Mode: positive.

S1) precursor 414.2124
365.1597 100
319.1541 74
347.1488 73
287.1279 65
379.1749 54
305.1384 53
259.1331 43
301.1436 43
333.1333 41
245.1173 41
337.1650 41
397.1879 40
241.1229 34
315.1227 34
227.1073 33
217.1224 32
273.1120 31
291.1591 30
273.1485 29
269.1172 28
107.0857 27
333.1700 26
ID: C20H32NO8+; most likely C20H28O8 as [M+NH4]+. No structure assigned. Retention 8.0 min.
Assigned peaks: 379.1749: C20H27O7+ loss of H2O + NH3; 365.1597: C19H25O7+ loss of CH7NO; 347.1488: C19H23O6+ loss of CH9NO2; 337.1650: C18H25O6+ loss of C2H7NO2; 333.1700: C19H25O5+ loss of CH7NO3; 333.1333: C18H21O6+ loss of C2H11NO2; 319.1541: C18H23O5+ loss of C2H9NO3; 315.1227: C18H19O5+ loss of C2H13NO3; 305.1384: C17H21O5+; 301.1436: C18H21O4+; 291.1591: C17H23O4+; 287.1279: C17H19O4+; 273.1485: C17H21O3+; 269.1172: C17H17O3+; 227.1073: C15H15O2+; 217.1224: C14H17O2+; 107.0857: C8H11+

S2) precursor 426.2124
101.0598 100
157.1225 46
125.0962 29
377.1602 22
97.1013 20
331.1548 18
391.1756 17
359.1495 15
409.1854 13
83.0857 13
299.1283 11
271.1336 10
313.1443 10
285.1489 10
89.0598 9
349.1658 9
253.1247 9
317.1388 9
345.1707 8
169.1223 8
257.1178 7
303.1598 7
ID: C21H32NO8+; most likely C21H28O8 as [M+NH4]+. No structure assigned. Retention 7.9 min.
Assigned peaks: 409.1854: C21H29O8+ loss of NH3; 391.1756: C21H27O7+ loss of H2O + NH3; 377.1602: C20H25O7+ loss of CH7NO; 359.1495: C20H23O6+ loss of CH9NO2; 349.1658: C19H25O6+ loss of C2H7NO2; 345.1707: C20H25O5+ loss of CH7NO3; 331.1548: C19H23O5+ loss of C2H9NO3; 317.1388: C18H21O5+; 313.1443: C19H21O4+; 303.1598: C18H23O4+; 299.1283: C18H19O4+; 285.1489: C18H21O3+; 169.1223: C10H17O2+; 157.1225: C9H17O2+; 125.0962: C8H13O+; 101.0598: C5H9O2+; 97.1013: C7H13+; 89.0598: C4H9O2+; 83.0857: C6H11+

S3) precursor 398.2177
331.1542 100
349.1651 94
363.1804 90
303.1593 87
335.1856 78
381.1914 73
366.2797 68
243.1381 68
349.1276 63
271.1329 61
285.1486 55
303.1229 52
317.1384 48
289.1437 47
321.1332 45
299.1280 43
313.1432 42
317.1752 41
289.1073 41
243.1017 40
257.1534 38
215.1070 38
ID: C20H32NO7+; most likely C20H28O7 as [M+NH4]+. No structure assigned. Retention 7.9 min.
Assigned peaks: 381.1914: C20H29O7+ loss of NH3; 363.1804: C20H27O6+ loss of H2O + NH3; 349.1651: C19H25O6+ loss of CH7NO; 335.1856: C19H27O5+ loss of CH5NO2; 331.1542: C19H23O5+ loss of CH9NO2; 321.1332: C17H21O6+ loss of C3H11NO; 317.1752: C19H25O4+ loss of CH7NO3; 317.1384: C18H21O5+ loss of C2H11NO2; 313.1432: C19H21O4+ loss of CH11NO3; 303.1593: C18H23O4+ loss of C2H9NO3; 303.1229: C17H19O5+ loss of C3H13NO2; 299.1280: C18H19O4+ loss of C2H13NO3; 289.1437: C17H21O4+; 285.1486: C18H21O3+; 271.1329: C17H19O3+; 257.1534: C17H21O2+; 215.1070: C14H15O2+

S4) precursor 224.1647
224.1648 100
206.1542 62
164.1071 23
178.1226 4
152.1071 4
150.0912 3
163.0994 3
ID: Composition C13H22NO2+; not identified further. Retention 7.9 min.
Assigned peaks: 224.1648: C13H22NO2+ (precursor); 206.1542: C13H20NO+ loss of H2O; 178.1226: C11H16NO+ loss of C2H6O; 164.1071: C10H14NO+ loss of C3H8O; 152.1071: C9H14NO+ loss of C4H8O; 150.0912: C9H12NO+ loss of C4H10O

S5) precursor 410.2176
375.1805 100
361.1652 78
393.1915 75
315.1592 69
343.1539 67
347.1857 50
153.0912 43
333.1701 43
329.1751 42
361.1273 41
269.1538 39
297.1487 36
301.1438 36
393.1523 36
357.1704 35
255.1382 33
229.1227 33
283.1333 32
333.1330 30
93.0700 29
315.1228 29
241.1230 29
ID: C21H32NO7+; most likely C21H28O7 as [M+NH4]+. No structure assigned. Retention 7.9 min.
Assigned peaks: 393.1915: C21H29O7+ loss of NH3; 375.1805: C21H27O6+ loss of H2O + NH3; 361.1652: C20H25O6+ loss of CH7NO; 357.1704: C21H25O5+ loss of 2 H2O + NH3; 347.1857: C20H27O5+ loss of CH5NO2; 343.1539: C20H23O5+ loss of CH9NO2; 333.1701: C19H25O5+ loss of C2H7NO2; 333.1330: C18H21O6+ loss of C3H11NO; 329.1751: C20H25O4+ loss of CH7NO3; 315.1592: C19H23O4+ loss of C2H9NO3; 315.1228: C18H19O5+ loss of C3H13NO2; 301.1438: C18H21O4+; 297.1487: C19H21O3+; 283.1333: C18H19O3+; 269.1538: C18H21O2+; 229.1227: C15H17O2+; 153.0912: C9H13O2+; 93.0700: C7H9+

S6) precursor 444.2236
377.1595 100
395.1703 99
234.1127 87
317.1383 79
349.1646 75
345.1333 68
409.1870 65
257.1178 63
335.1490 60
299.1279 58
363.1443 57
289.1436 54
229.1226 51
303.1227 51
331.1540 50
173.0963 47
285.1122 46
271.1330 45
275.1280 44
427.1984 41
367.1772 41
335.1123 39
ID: Composition C21H34NO9+; not identified further. Retention 7.9 min.
Assigned peaks: 409.1870: C21H29O8+ loss of H2O + NH3; 395.1703: C20H27O8+ loss of CH7NO; 377.1595: C20H25O7+ loss of CH9NO2; 363.1443: C19H23O7+ loss of C2H11NO2; 349.1646: C19H25O6+ loss of C2H9NO3; 345.1333: C19H21O6+ loss of C2H13NO3; 335.1490: C18H23O6+; 331.1540: C19H23O5+; 317.1383: C18H21O5+; 299.1279: C18H19O4+; 234.1127: C13H16NO3+; 229.1226: C15H17O2+; 173.0963: C12H13O+

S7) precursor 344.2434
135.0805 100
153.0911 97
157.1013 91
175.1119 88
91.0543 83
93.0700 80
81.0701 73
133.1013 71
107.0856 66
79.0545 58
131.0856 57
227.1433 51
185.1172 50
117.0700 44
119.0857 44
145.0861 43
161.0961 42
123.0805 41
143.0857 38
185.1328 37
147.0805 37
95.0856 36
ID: Best ion formula, uncertain: C18H34NO5+. Retention 7.9 min.
Assigned peaks: 227.1433: C16H19O+; 185.1328: C14H17+; 185.1172: C10H17O3+; 175.1119: C12H15O+; 161.0961: C11H13O+; 157.1013: C12H13+; 153.0911: C9H13O2+; 147.0805: C10H11O+; 145.0861: C7H13O3+; 143.0857: C11H11+; 135.0805: C9H11O+; 133.1013: C10H13+; 131.0856: C10H11+; 123.0805: C8H11O+; 119.0857: C9H11+; 117.0700: C9H9+; 107.0856: C8H11+; 95.0856: C7H11+; 93.0700: C7H9+; 91.0543: C7H7+; 81.0701: C6H9+; 79.0545: C6H7+

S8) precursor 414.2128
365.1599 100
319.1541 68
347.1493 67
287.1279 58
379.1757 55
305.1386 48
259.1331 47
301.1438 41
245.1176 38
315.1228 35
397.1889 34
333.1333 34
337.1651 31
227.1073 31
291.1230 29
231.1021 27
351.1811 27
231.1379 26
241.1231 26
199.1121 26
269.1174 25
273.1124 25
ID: C20H32NO8+; most likely C20H28O8 as [M+NH4]+. No structure assigned. Retention 7.9 min.
Assigned peaks: 379.1757: C20H27O7+ loss of H2O + NH3; 365.1599: C19H25O7+ loss of CH7NO; 351.1811: C19H27O6+ loss of CH5NO2; 347.1493: C19H23O6+ loss of CH9NO2; 337.1651: C18H25O6+ loss of C2H7NO2; 333.1333: C18H21O6+ loss of C2H11NO2; 319.1541: C18H23O5+ loss of C2H9NO3; 315.1228: C18H19O5+ loss of C2H13NO3; 305.1386: C17H21O5+; 301.1438: C18H21O4+; 287.1279: C17H19O4+; 269.1174: C17H17O3+; 231.1379: C15H19O2+; 227.1073: C15H15O2+; 199.1121: C14H15O+

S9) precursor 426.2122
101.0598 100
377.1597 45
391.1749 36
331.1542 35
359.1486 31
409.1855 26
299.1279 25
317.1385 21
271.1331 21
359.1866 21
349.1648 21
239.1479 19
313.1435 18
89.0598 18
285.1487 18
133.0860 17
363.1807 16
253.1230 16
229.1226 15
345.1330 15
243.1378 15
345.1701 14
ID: C21H32NO8+; most likely C21H28O8 as [M+NH4]+. No structure assigned. Retention 8.0 min.
Assigned peaks: 409.1855: C21H29O8+ loss of NH3; 391.1749: C21H27O7+ loss of H2O + NH3; 377.1597: C20H25O7+ loss of CH7NO; 363.1807: C20H27O6+ loss of CH5NO2; 359.1486: C20H23O6+ loss of CH9NO2; 349.1648: C19H25O6+ loss of C2H7NO2; 345.1701: C20H25O5+ loss of CH7NO3; 345.1330: C19H21O6+ loss of C2H11NO2; 331.1542: C19H23O5+ loss of C2H9NO3; 317.1385: C18H21O5+; 313.1435: C19H21O4+; 299.1279: C18H19O4+; 285.1487: C18H21O3+; 243.1378: C16H19O2+; 229.1226: C15H17O2+; 133.0860: C6H13O3+; 101.0598: C5H9O2+; 89.0598: C4H9O2+

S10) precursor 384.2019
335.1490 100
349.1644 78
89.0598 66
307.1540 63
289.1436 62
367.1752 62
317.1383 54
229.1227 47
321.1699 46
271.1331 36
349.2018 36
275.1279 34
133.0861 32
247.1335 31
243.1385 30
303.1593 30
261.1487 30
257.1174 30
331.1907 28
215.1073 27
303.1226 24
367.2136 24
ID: C19H30NO7+; most likely C19H26O7 as [M+NH4]+. No structure assigned. Retention 7.9 min.
Assigned peaks: 367.1752: C19H27O7+ loss of NH3; 349.1644: C19H25O6+ loss of H2O + NH3; 335.1490: C18H23O6+ loss of CH7NO; 321.1699: C18H25O5+ loss of CH5NO2; 317.1383: C18H21O5+ loss of CH9NO2; 307.1540: C17H23O5+ loss of C2H7NO2; 303.1593: C18H23O4+ loss of CH7NO3; 303.1226: C17H19O5+ loss of C2H11NO2; 289.1436: C17H21O4+ loss of C2H9NO3; 275.1279: C16H19O4+; 271.1331: C17H19O3+; 261.1487: C16H21O3+; 257.1174: C16H17O3+; 247.1335: C15H19O3+; 243.1385: C16H19O2+; 133.0861: C6H13O3+; 89.0598: C4H9O2+

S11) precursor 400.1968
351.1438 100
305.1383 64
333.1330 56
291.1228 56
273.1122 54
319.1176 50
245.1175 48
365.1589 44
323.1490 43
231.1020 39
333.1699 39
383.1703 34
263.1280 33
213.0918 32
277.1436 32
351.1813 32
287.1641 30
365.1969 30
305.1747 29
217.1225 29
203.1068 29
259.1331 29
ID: C19H30NO8+; most likely C19H26O8 as [M+NH4]+. No structure assigned. Retention 8.0 min.
Assigned peaks: 383.1703: C19H27O8+ loss of NH3; 365.1589: C19H25O7+ loss of H2O + NH3; 351.1438: C18H23O7+ loss of CH7NO; 333.1330: C18H21O6+ loss of CH9NO2; 323.1490: C17H23O6+ loss of C2H7NO2; 319.1176: C17H19O6+ loss of C2H11NO2; 305.1747: C18H25O4+ loss of CH5NO4; 305.1383: C17H21O5+ loss of C2H9NO3; 291.1228: C16H19O5+; 287.1641: C18H23O3+; 277.1436: C16H21O4+; 273.1122: C16H17O4+; 263.1280: C15H19O4+; 259.1331: C16H19O3+; 217.1225: C14H17O2+; 213.0918: C14H13O2+; 203.1068: C13H15O2+

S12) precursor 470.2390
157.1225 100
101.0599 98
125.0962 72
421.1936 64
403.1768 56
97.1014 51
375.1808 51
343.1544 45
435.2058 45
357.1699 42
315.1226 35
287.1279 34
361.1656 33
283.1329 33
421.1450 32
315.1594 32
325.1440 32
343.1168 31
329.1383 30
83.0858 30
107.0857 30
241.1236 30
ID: Composition C23H36NO9+; not identified further. Retention 7.9 min.
Assigned peaks: 375.1808: C21H27O6+ loss of C2H9NO3; 361.1656: C20H25O6+; 357.1699: C21H25O5+; 343.1544: C20H23O5+; 325.1440: C20H21O4+; 157.1225: C9H17O2+; 125.0962: C8H13O+; 107.0857: C8H11+; 101.0599: C5H9O2+; 97.1014: C7H13+; 83.0858: C6H11+

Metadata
Source given for the study: Ocean Environmental Samples
MS platform: Q Exactive
Study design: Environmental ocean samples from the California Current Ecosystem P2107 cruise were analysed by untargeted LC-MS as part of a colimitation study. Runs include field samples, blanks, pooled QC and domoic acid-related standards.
Method: Q Exactive
Project: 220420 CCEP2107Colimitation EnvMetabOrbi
